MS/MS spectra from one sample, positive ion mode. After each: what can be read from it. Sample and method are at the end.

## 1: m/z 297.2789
283.0299: 24.3 / 253.8805: 12.6 / 226.8933: 9.7 / 177.1639: 12.9 / 163.1481: 18.2 <C12H19+> / 149.1325: 29.9 <C11H17+> / 149.0234: 10.3 / 135.1170: 45.2 <C10H15+> / 125.0963: 12.0 <C8H13O+> / 123.1172: 19.5 <C9H15+> / 121.1015: 44.5 <C9H13+> / 111.1172: 35.7 <C8H15+> / 111.0808: 16.2 <C7H11O+> / 109.1016: 41.0 <C8H13+> / 107.0859: 30.6 <C8H11+> / 97.1017: 83.3 <C7H13+> / 97.0653: 21.8 <C6H9O+> / 95.0861: 68.9 <C7H11+> / 93.0705: 25.9 <C7H9+> / 89.0603: 10.1 / 85.1018: 33.8 <C6H13+> / 83.0862: 92.8 <C6H11+> / 81.0705: 59.3 <C6H9+> / 71.0863: 59.6 <C5H11+> / 69.0707: 100.0 <C5H9+> / 67.0550: 24.7 <C5H7+> / 57.0707: 76.7 <C4H9+> / 55.0551: 28.9 <C4H7+>
What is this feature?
Formula C19H36O2 ([M+H]+), rings plus double bonds: 2. No structure assigned. Observed at 47.2 min.

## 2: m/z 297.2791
283.0304: 16.3 / 247.2421: 11.8 / 177.1638: 9.4 / 163.1481: 16.6 <C12H19+> / 149.1326: 30.7 <C11H17+> / 149.0232: 8.6 / 135.1170: 47.7 <C10H15+> / 125.0963: 12.1 <C8H13O+> / 123.1171: 17.4 <C9H15+> / 121.1015: 44.5 <C9H13+> / 111.1172: 33.7 <C8H15+> / 111.0807: 13.2 <C7H11O+> / 109.1016: 38.9 <C8H13+> / 107.0860: 29.6 <C8H11+> / 97.1017: 85.3 <C7H13+> / 97.0653: 21.0 <C6H9O+> / 95.0861: 63.3 <C7H11+> / 93.0704: 24.0 <C7H9+> / 89.0602: 8.2 / 85.1018: 31.7 <C6H13+> / 83.0862: 88.6 <C6H11+> / 81.0705: 53.6 <C6H9+> / 79.0549: 8.2 <C6H7+> / 71.0863: 57.0 <C5H11+> / 69.0707: 100.0 <C5H9+> / 67.0550: 27.2 <C5H7+> / 57.0707: 72.8 <C4H9+> / 55.0551: 29.8 <C4H7+>
Identity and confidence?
Best formula C19H36O2 as [M+H]+; not identified further. Observed at 47.6 min.

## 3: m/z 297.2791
247.2416: 9.7 / 177.1641: 9.2 / 163.1481: 18.0 <C12H19+> / 149.1325: 32.1 <C11H17+> / 137.1326: 8.3 <C10H17+> / 135.1169: 47.9 <C10H15+> / 125.0964: 13.8 <C8H13O+> / 123.1171: 30.4 <C9H15+> / 121.1015: 49.8 <C9H13+> / 111.1172: 32.9 <C8H15+> / 111.0808: 16.0 <C7H11O+> / 109.1016: 60.8 <C8H13+> / 107.0859: 34.5 <C8H11+> / 97.1017: 81.3 <C7H13+> / 97.0654: 22.3 <C6H9O+> / 95.0861: 100.0 <C7H11+> / 93.0705: 29.0 <C7H9+> / 85.1018: 40.5 <C6H13+> / 85.0654: 10.5 <C5H9O+> / 83.0862: 89.8 <C6H11+> / 81.0705: 79.4 <C6H9+> / 79.0548: 12.3 <C6H7+> / 71.0863: 66.6 / 71.0499: 12.1 / 69.0706: 91.0 / 67.0550: 34.3 / 57.0707: 77.1 / 55.0551: 26.4
What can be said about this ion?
Level 3: C19H36O2 | [M+H]+ | Lactobacillic acid or isomer | CCCCCCC1CC1CCCCCCCCCC(=O)O Could also be FA 18:1 methyl ester. Observed at 48.0 min.

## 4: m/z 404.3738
370.3393: 8.4 / 369.3359: 29.3 / 185.0808: 5.9 / 157.0134: 5.6 / 137.1326: 9.4 / 129.0184: 18.0 / 125.1328: 5.5 / 123.1171: 25.2 <C9H15+> / 121.0651: 8.1 / 111.1172: 21.6 / 109.1015: 46.1 <C8H13+> / 105.0703: 9.3 / 99.1173: 6.4 / 97.1017: 40.3 <C7H13+> / 96.0894: 6.6 / 95.0861: 77.5 <C7H11+> / 89.0602: 9.8 / 85.1018: 70.7 <C6H13+> / 83.0861: 41.6 <C6H11+> / 81.0705: 50.9 <C6H9+> / 72.0896: 6.0 / 71.0863: 100.0 <C5H11+> / 69.0707: 27.6 / 67.0550: 22.5 / 59.0500: 9.6 / 57.0707: 89.8 / 57.0344: 9.9 / 55.0551: 7.6
Annotation?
C23H46O4, [M+NH4]+: MG 20:0 or an isomer (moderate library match). Compound class: monoacylglycerol. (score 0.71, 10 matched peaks). Observed at 48.0 min.

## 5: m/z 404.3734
370.3408: 8.8 / 369.3361: 36.6 / 313.3096: 4.9 / 137.1325: 9.6 / 129.0181: 6.6 / 125.1326: 6.5 / 123.1170: 22.8 <C9H15+> / 111.1171: 19.4 / 110.1047: 4.5 / 109.1015: 48.4 <C8H13+> / 99.1174: 7.1 / 97.1017: 37.3 <C7H13+> / 96.0894: 9.0 / 95.0861: 76.2 <C7H11+> / 89.0602: 5.7 / 86.1052: 4.5 / 85.1018: 67.1 <C6H13+> / 83.0861: 37.1 <C6H11+> / 81.0705: 49.7 <C6H9+> / 75.0447: 4.4 / 72.0896: 5.1 / 71.0863: 100.0 <C5H11+> / 69.0706: 25.9 / 67.0550: 19.5 / 58.0740: 4.9 / 57.0707: 91.3 / 57.0343: 7.2 / 55.0550: 7.7
Identity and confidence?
Tentative: MG 20:0 (C23H46O4, [M+NH4]+). (monoacylglycerol). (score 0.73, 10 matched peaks). Observed at 48.5 min.

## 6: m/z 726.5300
539.4938: 7.9 / 538.4906: 44.0 / 537.4874: 100.0 / 535.4718: 5.2 / 359.0280: 5.1 / 340.3569: 5.7 / 314.2766: 4.5 / 313.2730: 11.9 / 307.2627: 4.9 / 299.2576: 11.1 / 233.1744: 7.3 / 175.1328: 14.4 / 157.1223: 5.9 <C9H17O2+>
Annotation?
phosphatidylglycerol (or its isomer BMP); PG 31:0; C37H73O10P; [M+NH4]+. Observed at 48.7 min.

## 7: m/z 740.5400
553.5103: 8.1 / 552.5068: 46.1 / 551.5032: 100.0 / 550.4911: 16.9 / 549.4881: 29.5 / 359.0284: 8.8 / 344.9762: 4.2 / 313.2735: 16.3 / 300.0623: 4.4 / 299.2585: 4.8 <C18H35O3+> / 299.0615: 20.8 / 239.0948: 4.1 / 233.1748: 5.0 / 227.2005: 7.7 / 184.0734: 15.3 / 175.1330: 11.2 / 167.0557: 4.6 <C5H11O6+> / 157.1224: 4.2 <C9H17O2+>
What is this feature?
Fragments are those of a phosphatidylglycerol (or its isomer BMP). Mass fits PG 32:0, C38H75O10P, as [M+NH4]+. Observed at 50.5 min.

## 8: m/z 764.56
576.5073: 39.7 / 575.5037: 83.4 / 552.2734: 12.6 / 403.2268: 19.1 <C20H36O6P+> / 401.2110: 15.5 <C20H34O6P+> / 342.3000: 40.0 / 339.2315: 12.3 <C16H36O5P+> / 329.2877: 17.8 / 328.2845: 43.9 / 313.2722: 19.6 / 312.2973: 20.3 / 311.2937: 72.4 / 310.2818: 27.4 / 309.2786: 100.0 / 307.2628: 24.1 / 299.0614: 18.8 / 256.2354: 17.4 / 255.2318: 98.0 / 239.1079: 14.8 <C16H15O2+> / 233.1749: 19.2 / 228.2041: 19.3 / 227.2005: 98.8 / 200.1728: 17.4 / 199.1693: 98.5 <C12H23O2+> / 184.0734: 95.8 <C5H15NO4P+> / 179.1067: 23.1 <C11H15O2+> / 175.1330: 58.1 / 171.1380: 55.5 <C10H19O2+>
What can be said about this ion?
Lipid: PC O-36:6 (C44H78NO7P, [M+H]+). Observed at 50.5 min.

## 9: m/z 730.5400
366.3726: 15.7 / 349.3461: 11.6 / 341.3603: 11.9 / 340.3570: 44.3 / 331.3357: 10.7 / 185.0770: 5.5 / 184.0733: 100.0 <C5H15NO4P+> / 175.1329: 6.2
Best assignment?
phosphatidylcholine; PC 32:2; C40H76NO8P; [M+H]+. Observed at 50.6 min.

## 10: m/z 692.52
283.2624: 7.0 / 278.2839: 6.6 / 256.2348: 17.3 / 255.2315: 100.0 / 228.2037: 13.4 / 227.2003: 90.5 / 199.1691: 5.3 / 184.0733: 54.9 <C9H12O4+•> / 175.1327: 4.3
Annotation?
Level 3: PC 29:0 | C37H74NO8P | [M+H]+. Observed at 50.7 min.

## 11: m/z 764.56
575.5028: 18.0 / 362.0267: 18.1 / 361.0259: 53.1 / 360.0280: 30.9 / 359.0270: 38.8 / 358.0676: 34.6 / 357.0677: 100.0 / 356.0701: 59.0 / 355.3200: 15.9 / 355.0695: 74.8 / 313.2731: 14.1 / 302.0598: 17.6 / 301.0591: 65.4 / 300.0617: 50.4 / 299.0612: 82.3 / 288.0064: 15.8 / 287.0067: 81.2 / 286.0095: 55.2 / 285.0091: 97.7 / 227.2005: 14.6 / 227.0401: 16.1 / 226.0429: 15.4 / 225.0615: 16.2 / 225.0421: 39.2 / 224.0642: 15.1 / 223.0635: 40.9 <C14H9NO2+•> / 184.0733: 51.0 <C5H15NO4P+> / 175.1329: 21.7
Annotation?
ether phosphatidylcholine; PC O-36:6; C44H78NO7P; [M+H]+. Only the total of carbons and double bonds is known. Observed at 51.1 min.

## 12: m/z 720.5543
185.0768: 5.8 / 184.0733: 100.0 <C5H15NO4P+> / 125.0000: 4.5 <C2H6O4P+> / 86.0970: 11.3 <C5H12N+> / 59.0499: 21.1 <C3H7O+>
What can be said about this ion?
[M+H]+ of PC 31:0, C39H78NO8P (rule-based lipid annotation). Only the total of carbons and double bonds is known. Observed at 51.4 min.

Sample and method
Source: Theonella swinhoei
Mass spectrometer: Q Exactive
Study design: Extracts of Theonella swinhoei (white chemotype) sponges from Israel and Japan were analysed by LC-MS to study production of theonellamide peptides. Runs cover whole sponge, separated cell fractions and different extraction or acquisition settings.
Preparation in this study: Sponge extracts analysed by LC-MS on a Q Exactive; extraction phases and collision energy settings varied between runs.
Study: Theonella swinhoei (white chemotype)
